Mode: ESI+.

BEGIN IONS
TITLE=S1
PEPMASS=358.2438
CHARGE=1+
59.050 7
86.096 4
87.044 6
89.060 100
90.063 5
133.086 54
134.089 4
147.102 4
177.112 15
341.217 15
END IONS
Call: Main product ions: 341.217 C15H33O8+, 177.112 C8H17O4+, 133.086 C6H13O3+, 89.060 C4H9O2+. C15H36NO8+; most likely C15H32O8 as [M+NH4]+. No structure assigned. Class: Organooxygen compounds. Estimated probability 0.99. Retention time: 2.1 min.
Possible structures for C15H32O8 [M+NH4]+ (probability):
COCCOCCOCCOCCOCCOCCOCCO: 0.30
OCCCOCCOCCOCCOCCOCCOCCO: 0.19
CC(O)COCCOCCOCCOCCOCCOCCO: 0.17
CC(CO)OCCOCCOCCOCCOCCOCCO (in silico): 0.03
other: 0.31

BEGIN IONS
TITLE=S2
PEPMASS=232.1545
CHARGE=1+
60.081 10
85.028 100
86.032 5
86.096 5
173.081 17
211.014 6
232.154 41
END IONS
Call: C11H21NO4, seen as [M+H]+: CAR 4:0. Branching and the place of the chain on the backbone are not determined. Compound class: acylcarnitine. Retention time: 0.5 min.

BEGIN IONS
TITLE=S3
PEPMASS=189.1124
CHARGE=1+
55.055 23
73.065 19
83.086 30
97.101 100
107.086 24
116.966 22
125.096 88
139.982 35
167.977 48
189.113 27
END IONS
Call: C9H17O4+; most likely C9H16O4 as [M+H]+. No structure assigned. Class: Fatty Acyls. Estimated probability 0.92. Retention time: 2.8 min.
Possible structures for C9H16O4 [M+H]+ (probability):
Azelaic acid, O=C(O)CCCCCCCC(=O)O: 0.48
3-ethylheptanedioic acid, CCC(CCCC(=O)O)CC(=O)O: 0.03
3,4-dimethylheptanedioic acid, CC(CCC(=O)O)C(C)CC(=O)O: 0.03
other: 0.46

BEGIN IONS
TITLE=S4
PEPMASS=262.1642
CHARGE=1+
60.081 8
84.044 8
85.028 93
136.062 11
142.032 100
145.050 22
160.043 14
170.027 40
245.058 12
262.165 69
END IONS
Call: Peaks explained: 145.050 C6H9O4+, 85.028 C4H5O2+. Lipid: CAR 5:0;O (C12H23NO5, [M+H]+). Retention time: 0.5 min.

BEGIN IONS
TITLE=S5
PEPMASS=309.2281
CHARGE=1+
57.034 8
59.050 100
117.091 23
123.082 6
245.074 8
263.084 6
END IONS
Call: C15H33O6+; most likely C15H32O6 as [M+H]+. No structure assigned. Class: Organooxygen compounds. Estimated probability 0.97. Retention time: 2.9 min.
Possible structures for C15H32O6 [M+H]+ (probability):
PPG (5), CC(O)COC(C)COC(C)COC(C)COC(C)CO: 0.28
CC(O)COCC(C)OC(C)COCC(C)OC(C)CO: 0.08
CC(O)COC(C)COCC(C)OCC(C)OCC(C)O: 0.04
OCCCOCCCOCCCOCCCOCCCO: 0.03
other: 0.57

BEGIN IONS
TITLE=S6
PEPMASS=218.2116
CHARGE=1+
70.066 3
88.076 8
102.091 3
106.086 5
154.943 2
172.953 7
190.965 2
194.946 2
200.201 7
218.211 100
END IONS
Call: The ion is C12H28NO2+. Estimated probability 0.98. Retention time: 2.9 min.

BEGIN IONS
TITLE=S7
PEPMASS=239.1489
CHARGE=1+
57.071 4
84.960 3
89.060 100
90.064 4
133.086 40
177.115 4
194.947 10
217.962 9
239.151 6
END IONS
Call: The ion is C10H23O6+. Class: Organooxygen compounds. Possibly formed in the source. Estimated probability 1.00. Retention time: 1.1 min.

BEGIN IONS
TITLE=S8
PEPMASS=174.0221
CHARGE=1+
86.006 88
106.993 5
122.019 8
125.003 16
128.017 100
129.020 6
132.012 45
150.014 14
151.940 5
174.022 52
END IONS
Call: Main product ions: 128.017 C5H6NOS+, 86.006 C3H4NS+. C6H8NO3S+; most likely C6H7NO3S as [M+H]+. No structure assigned. Estimated probability 0.92. Retention time: 1.1 min.
Possible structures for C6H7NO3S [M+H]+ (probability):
CC(=O)C1=NC(C(=O)O)CS1 (in silico): 0.17
7-oxo-4-thia-1-azabicyclo[3.2.0]heptane-2-carboxylic acid, O=C(O)C1CSC2CC(=O)N21: 0.11
7-oxo-4-thia-1-azabicyclo[3.2.0]heptane-3-carboxylic acid, O=C(O)C1CN2C(=O)CC2S1: 0.04
other: 0.68

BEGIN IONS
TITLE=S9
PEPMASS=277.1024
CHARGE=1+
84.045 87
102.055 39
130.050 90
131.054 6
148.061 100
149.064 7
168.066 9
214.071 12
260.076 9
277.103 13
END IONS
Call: Neutral formula C10H16N2O7 ([M+H]+); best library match .gamma.-Glutamyl-L-glutamic Acid, SMILES NC(CCC(=O)NC(CCC(=O)O)C(=O)O)C(=O)O. Belongs to Organic acids and derivatives > Carboxylic acids and derivatives. Retention time: 0.4 min.

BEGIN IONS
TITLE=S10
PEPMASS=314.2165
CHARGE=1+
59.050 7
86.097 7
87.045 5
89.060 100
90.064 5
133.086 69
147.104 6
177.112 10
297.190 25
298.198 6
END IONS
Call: C13H32NO7+; most likely C13H28O7 as [M+NH4]+. No structure assigned. Class: Organooxygen compounds. Estimated probability 0.99. Retention time: 1.9 min.
Possible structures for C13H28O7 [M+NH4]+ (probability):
hexaethylene glycol monomethyl ether, COCCOCCOCCOCCOCCOCCO: 0.30
OCCCOCCOCCOCCOCCOCCO: 0.25
CC(O)COCCOCCOCCOCCOCCO: 0.07
other: 0.38

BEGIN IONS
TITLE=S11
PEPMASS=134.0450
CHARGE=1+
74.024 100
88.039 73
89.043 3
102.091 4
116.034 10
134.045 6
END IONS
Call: C4H7NO4, seen as [M+H]+; assigned to Aspartic acid, NC(CC(=O)O)C(=O)O. Class: Carboxylic acids and derivatives. Estimated probability 0.97. Retention time: 0.6 min.
Possible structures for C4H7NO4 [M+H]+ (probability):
Aspartic acid, NC(CC(=O)O)C(=O)O: 0.97
other: 0.03

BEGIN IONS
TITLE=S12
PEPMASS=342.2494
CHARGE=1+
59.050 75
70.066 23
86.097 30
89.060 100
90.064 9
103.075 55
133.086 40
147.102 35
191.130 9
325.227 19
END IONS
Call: The ion is C15H36NO7+. Class: Organooxygen compounds. Estimated probability 1.00. Retention time: 2.5 min.

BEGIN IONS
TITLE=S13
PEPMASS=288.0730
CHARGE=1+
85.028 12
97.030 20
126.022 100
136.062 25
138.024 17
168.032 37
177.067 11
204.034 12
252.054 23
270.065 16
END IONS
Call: Assigned ions: 252.054 C8H14NO6S+, 168.032 C4H10NO4S+, 126.022 C2H8NO3S+, 97.030 C5H5O2+. C8H18NO8S+; most likely C8H17NO8S as [M+H]+. No structure assigned. Estimated probability 0.94. Retention time: 0.7 min.
Possible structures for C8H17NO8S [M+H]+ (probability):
O=C(CNCCS(=O)(=O)O)C(O)C(O)C(O)CO: 0.24
O=CC(NCCS(=O)(=O)O)C(O)C(O)C(O)CO (in silico): 0.12
other: 0.64

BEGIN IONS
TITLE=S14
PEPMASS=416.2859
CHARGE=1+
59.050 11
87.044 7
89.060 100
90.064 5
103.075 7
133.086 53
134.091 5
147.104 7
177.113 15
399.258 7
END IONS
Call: C18H42NO9+; most likely C18H38O9 as [M+NH4]+. No structure assigned. Class: Organooxygen compounds. Estimated probability 0.99. Retention time: 2.4 min.
Possible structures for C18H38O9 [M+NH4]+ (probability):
CC(O)COC(C)COCCOCCOCCOCCOCCOCCO (in silico): 0.13
COCCOCCOCCOCCOCCOCCOCCOCCCO: 0.05
COCCOCCOCCOCCOCCOCCOCCOCCOC: 0.05
CC(CO)OCC(C)OCCOCCOCCOCCOCCOCCO (in silico): 0.03
other: 0.74

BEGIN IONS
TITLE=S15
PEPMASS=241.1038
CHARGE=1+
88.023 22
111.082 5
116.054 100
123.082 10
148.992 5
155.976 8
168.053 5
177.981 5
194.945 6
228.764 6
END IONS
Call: No annotation. Retention time: 2.9 min.

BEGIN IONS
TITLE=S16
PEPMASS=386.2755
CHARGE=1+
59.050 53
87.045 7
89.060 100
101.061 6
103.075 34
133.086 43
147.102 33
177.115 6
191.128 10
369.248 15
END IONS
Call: Fragments: 369.248 C17H37O8+, 147.102 C7H15O3+, 133.086 C6H13O3+, 103.075 C5H11O2+, 89.060 C4H9O2+, 59.050 C3H7O+. C17H40NO8+; most likely C17H36O8 as [M+NH4]+. No structure assigned. Class: Organooxygen compounds. Estimated probability 0.99. Retention time: 2.5 min.

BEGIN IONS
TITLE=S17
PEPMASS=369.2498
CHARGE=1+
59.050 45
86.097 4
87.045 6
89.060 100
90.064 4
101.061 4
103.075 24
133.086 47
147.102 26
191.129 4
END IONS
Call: Main product ions: 147.102 C7H15O3+, 133.086 C6H13O3+, 89.060 C4H9O2+, 59.050 C3H7O+. C17H37O8+; most likely C17H36O8 as [M+H]+. No structure assigned. Class: Organooxygen compounds. Estimated probability 0.98. Retention time: 2.6 min.

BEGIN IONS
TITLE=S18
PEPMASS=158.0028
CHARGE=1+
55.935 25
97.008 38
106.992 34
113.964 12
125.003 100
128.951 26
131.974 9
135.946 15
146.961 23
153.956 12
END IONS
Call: No confident match or formula. Retention time: 1.8 min.

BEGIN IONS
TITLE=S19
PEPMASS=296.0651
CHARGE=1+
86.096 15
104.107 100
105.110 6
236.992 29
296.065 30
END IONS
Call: Assigned ions: 236.992 C5H11KO6P+, 104.107 C5H14NO+, 86.096 C5H12N+. C8H20NO6P, seen as [M+K]+; assigned to Glycero-3-phosphocholine, C[N+](C)(C)CCOP(=O)([O-])OCC(O)CO. Class: Glycerophospholipids. Estimated probability 0.95. Retention time: 0.3 min.
Possible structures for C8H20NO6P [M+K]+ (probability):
Glycero-3-phosphocholine, C[N+](C)(C)CCOP(=O)([O-])OCC(O)CO: 0.95
other: 0.05

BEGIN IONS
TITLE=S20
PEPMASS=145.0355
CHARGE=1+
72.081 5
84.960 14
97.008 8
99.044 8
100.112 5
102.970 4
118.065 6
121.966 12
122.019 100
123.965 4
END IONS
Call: No confident match or formula. Retention time: 1.1 min.

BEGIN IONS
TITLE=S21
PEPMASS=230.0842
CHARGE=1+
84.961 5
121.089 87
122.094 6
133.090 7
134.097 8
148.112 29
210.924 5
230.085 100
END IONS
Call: C10H16NO3S+; most likely C10H15NO3S as [M+H]+. No structure assigned. Estimated probability 0.99. Retention time: 2.0 min.
Possible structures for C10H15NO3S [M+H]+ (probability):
Cc1cccc(C)c1NCCS(=O)(=O)O (in silico): 0.10
Cc1ccc(N(C)CCS(=O)(=O)O)cc1 (in silico): 0.06
Cc1cccc(NCCS(=O)(=O)O)c1C (in silico): 0.03
other: 0.81

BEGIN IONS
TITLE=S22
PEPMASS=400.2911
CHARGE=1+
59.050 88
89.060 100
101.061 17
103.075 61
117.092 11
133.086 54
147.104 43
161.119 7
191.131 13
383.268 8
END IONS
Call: The ion is C18H42NO8+. Class: Organooxygen compounds. Estimated probability 0.99. Retention time: 2.8 min.

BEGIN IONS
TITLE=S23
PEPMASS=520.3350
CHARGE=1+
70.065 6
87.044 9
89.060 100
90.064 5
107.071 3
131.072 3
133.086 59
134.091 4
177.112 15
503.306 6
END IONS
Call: Main product ions: 177.112 C8H17O4+, 133.086 C6H13O3+, 89.060 C4H9O2+. The ion is C22H50NO12+. Class: Organooxygen compounds. Estimated probability 0.98. Retention time: 2.4 min.

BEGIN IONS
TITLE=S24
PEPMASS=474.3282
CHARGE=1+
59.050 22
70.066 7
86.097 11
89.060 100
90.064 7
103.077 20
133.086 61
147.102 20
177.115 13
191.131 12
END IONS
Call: C21H48NO10+; most likely C21H44O10 as [M+NH4]+. No structure assigned. Class: Organooxygen compounds. Estimated probability 0.98. Retention time: 2.8 min.
Possible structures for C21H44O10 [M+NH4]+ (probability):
CCOCCOCCOCCOCCOCCOCCOCCOCCOCCOC: 0.12
other: 0.88

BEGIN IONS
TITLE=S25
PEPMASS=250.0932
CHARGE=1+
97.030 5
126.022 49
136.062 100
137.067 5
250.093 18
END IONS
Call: Assigned ions: 136.062 C5H6N5+, 97.030 C5H5O2+. The ion is C10H12N5O3+. Estimated probability 1.00. Retention time: 0.5 min.
Possible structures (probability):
Adenosine, Nc1ncnc2c1ncn2C1OC(CO)C(O)C1O as [M+H-H2O]+: 0.30
Nc1ncnc2c1ncn2C1OC(CO)=CC1O as [M+H]+: 0.07
5-(6-aminopurin-9-yl)-3-hydroxyoxolane-2-carbaldehyde, Nc1ncnc2c1ncn2C1CC(O)C(C=O)O1 as [M+H]+: 0.05
other: 0.58

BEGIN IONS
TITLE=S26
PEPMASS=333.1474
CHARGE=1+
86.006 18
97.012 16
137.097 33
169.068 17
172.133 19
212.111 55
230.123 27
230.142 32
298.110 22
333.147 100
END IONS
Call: C14H25N2O5S+; most likely C14H24N2O5S as [M+H]+. No structure assigned. Class: Carboxylic acids and derivatives. Estimated probability 0.91. Retention time: 2.6 min.
Possible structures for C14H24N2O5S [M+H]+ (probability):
O=C(O)CCCCCCCC1NC(C(=O)NCC(=O)O)CS1 (in silico): 0.17
other: 0.83

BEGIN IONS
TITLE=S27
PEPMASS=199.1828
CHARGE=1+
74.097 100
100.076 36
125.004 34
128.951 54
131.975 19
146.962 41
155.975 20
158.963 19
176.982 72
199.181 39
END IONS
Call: No confident match or formula. Retention time: 1.1 min.

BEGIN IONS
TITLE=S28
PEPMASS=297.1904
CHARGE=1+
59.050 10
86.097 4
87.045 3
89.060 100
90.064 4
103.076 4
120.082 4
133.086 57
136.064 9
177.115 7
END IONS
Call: C13H29O7+; most likely C13H28O7 as [M+H]+. No structure assigned. Class: Organooxygen compounds. Estimated probability 0.96. Retention time: 2.0 min.
Possible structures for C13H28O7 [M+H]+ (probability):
hexaethylene glycol monomethyl ether, COCCOCCOCCOCCOCCOCCO: 0.19
CC(CO)OCCOCCOCCOCCOCCO (in silico): 0.11
OCCCOCCOCCOCCOCCOCCO: 0.10
CC(O)COCCOCCOCCOCCOCCO: 0.09
other: 0.51

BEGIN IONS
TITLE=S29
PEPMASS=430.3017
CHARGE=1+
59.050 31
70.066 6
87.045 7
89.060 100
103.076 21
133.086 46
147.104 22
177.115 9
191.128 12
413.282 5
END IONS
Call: The ion is C19H44NO9+. Class: Organooxygen compounds. Estimated probability 0.99. Retention time: 2.6 min.

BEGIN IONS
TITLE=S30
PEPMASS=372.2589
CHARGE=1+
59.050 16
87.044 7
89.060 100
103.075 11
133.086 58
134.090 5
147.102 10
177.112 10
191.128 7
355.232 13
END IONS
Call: Peaks explained: 133.086 C6H13O3+, 89.060 C4H9O2+. C16H38NO8+; most likely C16H34O8 as [M+NH4]+. No structure assigned. Class: Organooxygen compounds. Estimated probability 1.00. Retention time: 2.3 min.
Possible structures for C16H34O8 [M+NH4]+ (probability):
COCCOCCOCCOCCOCCOCCOCCOC: 0.08
CC(O)COC(C)COCCOCCOCCOCCOCCO (in silico): 0.06
OCCCOCCOCCOCCOCCOCCOCCCO: 0.04
other: 0.82

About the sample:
Source: Mus musculus
Mass spectrometer: Q-Exactive
Preparation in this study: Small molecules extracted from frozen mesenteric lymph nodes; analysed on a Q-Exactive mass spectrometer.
This injection: treatment: IHH exposure in chamber; material: mesenteric lymph node; time: 4 weeks; medium: high-fat diet; latitude and longitude as deposited: 32.84 N, 117.26 W; genotype: LDLR knockout
Data set: Mouse Mesenteric Lymph Node Metabolites
